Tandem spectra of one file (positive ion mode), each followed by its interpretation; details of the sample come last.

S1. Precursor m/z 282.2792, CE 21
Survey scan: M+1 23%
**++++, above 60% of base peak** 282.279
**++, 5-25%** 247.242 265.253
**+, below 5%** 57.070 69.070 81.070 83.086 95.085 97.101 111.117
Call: The ion is C18H36NO+. Likely class: Fatty Acyls. Confidence 0.99. RT 5.2 min.
Peak formulas, by exact mass: 57.070 C4H9+ | 69.070 C5H9+ | 81.070 C6H9+ | 83.086 C6H11+ (loss of C12H25NO) | 95.085 C7H11+ (loss of C11H25NO) | 97.101 C7H13+ (loss of C11H23NO) | 111.117 C8H15+ (loss of C10H21NO) | 247.242 C18H31+ (loss of H2O + NH3) | 265.253 C18H33O+ (loss of NH3) | 282.279 C18H36NO+ precursor

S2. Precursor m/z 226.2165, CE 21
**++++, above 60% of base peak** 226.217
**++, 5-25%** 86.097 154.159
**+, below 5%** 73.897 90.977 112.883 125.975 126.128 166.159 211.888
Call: The ion is C14H28NO+. Confidence 0.99. RT 5.2 min.
Peak formulas, by exact mass: 86.097 C5H12N+ (loss of C9H16O) | 126.128 C8H16N+ (loss of C6H12O) | 154.159 C10H20N+ (loss of C4H8O) | 166.159 C11H20N+ (loss of C3H8O) | 226.217 C14H28NO+ precursor

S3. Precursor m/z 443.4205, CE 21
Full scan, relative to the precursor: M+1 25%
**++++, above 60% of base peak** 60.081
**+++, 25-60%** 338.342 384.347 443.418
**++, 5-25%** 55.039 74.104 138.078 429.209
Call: The ion is C26H55N2O3+. Confidence 0.96. RT 5.2 min.
Peak formulas, by exact mass: 60.081 C3H10N+ | 338.342 C22H44NO+ (loss of C4H11NO2) | 384.347 C23H46NO3+ (loss of C3H9N) | 443.418 C26H55N2O3+ precursor

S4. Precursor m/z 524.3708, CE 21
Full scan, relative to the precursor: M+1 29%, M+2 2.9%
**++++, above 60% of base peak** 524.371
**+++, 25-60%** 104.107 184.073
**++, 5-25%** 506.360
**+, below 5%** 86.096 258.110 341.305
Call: Level 3: LPC 18:0 | C26H54NO7P | [M+H]+. The spectrum gives chain length, not branching or attachment site. RT 5.3 min.
Peak formulas, by exact mass: 104.107 C5H14NO+ | 184.073 C5H15NO4P+ | 506.360 C26H53NO6P+ (loss of H2O) | 524.371 C26H55NO7P+ precursor

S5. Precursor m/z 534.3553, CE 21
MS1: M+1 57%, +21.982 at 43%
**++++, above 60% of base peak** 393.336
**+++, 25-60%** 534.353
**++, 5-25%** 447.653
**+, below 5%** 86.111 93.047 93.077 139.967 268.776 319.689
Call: LPE 22:2, C27H52NO7P, [M+H]+; lysophosphatidylethanolamine by its class-specific fragments. RT 5.3 min.
Peak formulas, by exact mass: 393.336 C25H45O3+ (loss of C2H8NO4P) | 534.353 C27H53NO7P+ precursor

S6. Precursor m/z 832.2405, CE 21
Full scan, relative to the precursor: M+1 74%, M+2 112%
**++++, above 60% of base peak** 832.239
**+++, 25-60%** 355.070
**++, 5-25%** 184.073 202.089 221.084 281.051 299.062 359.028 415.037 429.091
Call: Not annotated. RT 5.4 min.

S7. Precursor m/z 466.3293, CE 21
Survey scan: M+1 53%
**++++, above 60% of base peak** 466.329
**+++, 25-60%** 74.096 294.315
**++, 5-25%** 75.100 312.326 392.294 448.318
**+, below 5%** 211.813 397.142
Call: Likely formula C23H48NO6P ([M+H]+, ion C23H49NO6P+). Likely class: Glycerophospholipids. Confidence 0.84. RT 5.4 min.
Peak formulas, by exact mass: 74.096 C4H12N+ | 294.315 C20H40N+ (loss of C3H9O6P) | 312.326 C20H42NO+ (loss of C3H7O5P) | 448.318 C23H47NO5P+ (loss of H2O) | 466.329 C23H49NO6P+ precursor

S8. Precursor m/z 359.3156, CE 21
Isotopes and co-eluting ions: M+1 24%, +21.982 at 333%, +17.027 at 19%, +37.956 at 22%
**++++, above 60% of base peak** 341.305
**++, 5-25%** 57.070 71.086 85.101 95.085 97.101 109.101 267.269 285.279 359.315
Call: C21H42O4, seen as [M+H]+: MG 18:0. The spectrum gives chain length, not branching or attachment site. RT 5.6 min.
Peak formulas, by exact mass: 57.070 C4H9+ | 71.086 C5H11+ | 85.101 C6H13+ | 95.085 C7H11+ | 97.101 C7H13+ | 109.101 C8H13+ | 267.269 C18H35O+ (loss of C3H8O3) | 285.279 C18H37O2+ (loss of C3H6O2) | 341.305 C21H41O3+ (loss of H2O) | 359.315 C21H43O4+ precursor

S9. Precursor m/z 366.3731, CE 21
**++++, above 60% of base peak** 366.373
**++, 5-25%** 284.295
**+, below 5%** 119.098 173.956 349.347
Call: The ion is C24H48NO+. Confidence 0.94. RT 5.6 min.
Peak formulas, by exact mass: 284.295 C18H38NO+ (loss of C6H10) | 349.347 C24H45O+ (loss of NH3) | 366.373 C24H48NO+ precursor

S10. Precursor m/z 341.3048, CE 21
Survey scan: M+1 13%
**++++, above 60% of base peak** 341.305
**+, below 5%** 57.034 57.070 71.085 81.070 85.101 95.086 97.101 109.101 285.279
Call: The ion is C21H41O3+. Likely class: Glycerolipids. Confidence 1.00. RT 5.7 min.
Peak formulas, by exact mass: 57.034 C3H5O+ | 57.070 C4H9+ | 71.085 C5H11+ | 81.070 C6H9+ | 85.101 C6H13+ | 95.086 C7H11+ | 97.101 C7H13+ | 109.101 C8H13+ | 285.279 C18H37O2+ (loss of C3H4O) | 341.305 C21H41O3+ precursor

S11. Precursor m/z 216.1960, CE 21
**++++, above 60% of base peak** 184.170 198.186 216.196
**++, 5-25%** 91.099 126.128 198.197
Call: Likely formula C12H25NO2 ([M+H]+, ion C12H26NO2+). Confidence 0.91. RT 5.7 min.
Peak formulas, by exact mass: 126.128 C8H16N+ (loss of C4H10O2) | 184.170 C11H22NO+ (loss of CH4O) | 198.186 C12H24NO+ (loss of H2O) | 216.196 C12H26NO2+ precursor

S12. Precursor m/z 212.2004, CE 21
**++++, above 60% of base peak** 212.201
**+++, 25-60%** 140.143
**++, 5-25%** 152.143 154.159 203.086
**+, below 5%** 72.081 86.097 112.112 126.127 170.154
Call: The ion is C13H26NO+. Confidence 0.99. RT 5.7 min.
Peak formulas, by exact mass: 72.081 C4H10N+ (loss of C9H16O) | 86.097 C5H12N+ (loss of C8H14O) | 112.112 C7H14N+ (loss of C6H12O) | 126.127 C8H16N+ (loss of C5H10O) | 140.143 C9H18N+ (loss of C4H8O) | 152.143 C10H18N+ (loss of C3H8O) | 154.159 C10H20N+ (loss of C3H6O) | 170.154 C10H20NO+ (loss of C3H6) | 212.201 C13H26NO+ precursor

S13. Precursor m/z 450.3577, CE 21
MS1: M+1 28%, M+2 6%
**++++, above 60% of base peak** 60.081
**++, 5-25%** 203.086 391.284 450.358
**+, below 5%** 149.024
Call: The ion is C27H48NO4+. Confidence 0.97. RT 5.9 min.
Peak formulas, by exact mass: 60.081 C3H10N+ | 391.284 C24H39O4+ (loss of C3H9N) | 450.358 C27H48NO4+ precursor

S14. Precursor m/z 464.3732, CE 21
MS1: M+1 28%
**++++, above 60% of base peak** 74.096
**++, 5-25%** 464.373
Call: Ion formula probably C28H50NO4+. Confidence 0.78. RT 5.9 min.
Peak formulas, by exact mass: 74.096 C4H12N+ | 464.373 C28H50NO4+ precursor

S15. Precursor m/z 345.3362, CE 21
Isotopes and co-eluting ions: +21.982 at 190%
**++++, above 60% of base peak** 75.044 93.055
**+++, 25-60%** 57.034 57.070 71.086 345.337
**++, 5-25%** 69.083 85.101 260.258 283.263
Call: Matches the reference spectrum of MG O-18:0: C21H44O3, ion [M+H]+. The spectrum gives chain length, not branching or attachment site. (ether monoacylglycerol). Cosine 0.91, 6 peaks. RT 6.0 min.
Peak formulas, by exact mass: 57.034 C3H5O+ | 57.070 C4H9+ | 71.086 C5H11+ | 75.044 C3H7O2+ | 85.101 C6H13+ | 93.055 C3H9O3+ | 345.337 C21H45O3+ precursor

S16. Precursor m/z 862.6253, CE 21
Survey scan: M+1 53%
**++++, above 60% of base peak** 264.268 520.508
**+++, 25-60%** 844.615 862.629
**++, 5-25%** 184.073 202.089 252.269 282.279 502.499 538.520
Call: Likely formula C46H87NO13 ([M+H]+, ion C46H88NO13+). Likely class: Sphingolipids. Confidence 0.96. RT 6.0 min.
Peak formulas, by exact mass: 252.269 C17H34N+ | 264.268 C18H34N+ | 282.279 C18H36NO+ | 502.499 C34H64NO+ | 520.508 C34H66NO2+ | 538.520 C34H68NO3+ | 844.615 C46H86NO12+ (loss of H2O) | 862.629 C46H88NO13+ precursor

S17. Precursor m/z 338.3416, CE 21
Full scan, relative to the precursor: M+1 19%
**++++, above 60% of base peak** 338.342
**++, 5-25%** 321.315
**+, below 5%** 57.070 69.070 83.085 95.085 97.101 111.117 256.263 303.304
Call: Likely formula C22H43NO ([M+H]+, ion C22H44NO+). Likely class: Fatty Acyls. Confidence 1.00. RT 6.1 min.
Peak formulas, by exact mass: 57.070 C4H9+ | 69.070 C5H9+ | 83.085 C6H11+ | 95.085 C7H11+ | 97.101 C7H13+ | 111.117 C8H15+ | 256.263 C16H34NO+ (loss of C6H10) | 303.304 C22H39+ (loss of H2O + NH3) | 321.315 C22H41O+ (loss of NH3) | 338.342 C22H44NO+ precursor

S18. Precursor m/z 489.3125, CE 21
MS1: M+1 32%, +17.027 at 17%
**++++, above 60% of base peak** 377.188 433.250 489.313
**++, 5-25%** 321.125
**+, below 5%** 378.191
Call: Likely formula C29H45O4P ([M+H]+, ion C29H46O4P+). Confidence 0.92. RT 6.1 min.
Candidates for C29H45O4P [M+H]+, with the chance of each: bis(2,4-ditert-butylphenyl) methyl phosphate, COP(=O)(Oc1ccc(C(C)(C)C)cc1C(C)(C)C)Oc1ccc(C(C)(C)C)cc1C(C)(C)C: 0.21 | something else: 0.79
Peak formulas, by exact mass: 321.125 C17H22O4P+ (loss of C12H24) | 377.188 C21H30O4P+ (loss of C8H16) | 433.250 C25H38O4P+ (loss of C4H8) | 489.313 C29H46O4P+ precursor

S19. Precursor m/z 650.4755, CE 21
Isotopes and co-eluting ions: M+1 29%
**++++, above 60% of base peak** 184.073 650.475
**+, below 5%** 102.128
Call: Lipid: PC 26:0 (C34H68NO8P, [M+H]+). RT 6.1 min.
Peak formulas, by exact mass: 184.073 C5H15NO4P+ | 650.475 C34H69NO8P+ precursor

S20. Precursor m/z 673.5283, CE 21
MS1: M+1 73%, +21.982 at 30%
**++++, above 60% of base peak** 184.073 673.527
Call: Lipid: SM 32:2;O2 (C37H73N2O6P, [M+H]+). RT 6.1 min.
Peak formulas, by exact mass: 184.073 C5H15NO4P+ | 673.527 C37H74N2O6P+ precursor

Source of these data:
Source: Homo sapiens; human cytomegalovirus
Acquired on: Thermo Orbitrap Exploris 240
Preparation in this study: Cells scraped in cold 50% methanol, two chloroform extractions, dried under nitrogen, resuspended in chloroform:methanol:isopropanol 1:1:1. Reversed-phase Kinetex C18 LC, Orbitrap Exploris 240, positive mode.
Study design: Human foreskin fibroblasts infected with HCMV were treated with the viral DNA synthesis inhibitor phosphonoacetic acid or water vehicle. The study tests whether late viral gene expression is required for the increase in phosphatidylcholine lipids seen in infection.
Sample metadata: strain: primary human foreskin fibroblasts (HFF); method: positive mode, reversed phase C18; material: cultured primary fibroblast cells; time: 72 hours post infection; treatment: HCMV infection with vehicle (water)
Project: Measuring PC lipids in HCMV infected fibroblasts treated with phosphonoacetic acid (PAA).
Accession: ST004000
